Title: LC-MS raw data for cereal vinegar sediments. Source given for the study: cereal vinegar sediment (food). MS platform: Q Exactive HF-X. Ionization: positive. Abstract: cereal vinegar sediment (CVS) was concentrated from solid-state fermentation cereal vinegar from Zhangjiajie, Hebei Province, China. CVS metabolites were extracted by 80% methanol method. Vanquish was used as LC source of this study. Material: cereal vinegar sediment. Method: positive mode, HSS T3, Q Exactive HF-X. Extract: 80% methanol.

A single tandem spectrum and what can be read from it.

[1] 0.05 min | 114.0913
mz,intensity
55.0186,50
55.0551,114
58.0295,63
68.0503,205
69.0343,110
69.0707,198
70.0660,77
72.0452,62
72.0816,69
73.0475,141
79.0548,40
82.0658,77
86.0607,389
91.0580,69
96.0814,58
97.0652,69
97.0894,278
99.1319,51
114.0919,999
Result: The ion is C6H12NO+. (p = 0.95).
Annotated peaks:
- 55.0186 C3H3O+ (C3H9N lost)
- 55.0551 C4H7+ (C2H5NO lost)
- 58.0295 C2H4NO+ (C4H8 lost)
- 68.0503 C4H6N+ (C2H6O lost)
- 69.0343 C4H5O+ (C2H7N lost)
- 69.0707 C5H9+ (CH3NO lost)
- 70.0660 C4H8N+ (C2H4O lost)
- 72.0452 C3H6NO+ (C3H6 lost)
- 72.0816 C4H10N+ (C2H2O lost)
- 79.0548 C6H7+ (H2O + NH3 lost)
- 82.0658 C5H8N+ (CH4O lost)
- 86.0607 C4H8NO+ (C2H4 lost)
- 96.0814 C6H10N+ (H2O lost)
- 97.0652 C6H9O+ (NH3 lost)
- 114.0919 precursor
Chance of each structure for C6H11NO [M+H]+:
- N-hex-2-enylidenehydroxylamine, CCCC=CC=NO 0.31
- (NE)-N-(2-methylpent-1-en-3-ylidene)hydroxylamine, C=C(C)C(CC)=NO 0.07
- N-(2-methylpent-2-enylidene)hydroxylamine, CCC=C(C)C=NO 0.06
- Caprolactam, OC1=NCCCCC1 0.05
- (NE)-N-(4-methylpent-3-en-2-ylidene)hydroxylamine, CC(C)=CC(C)=NO 0.04
- something else 0.47
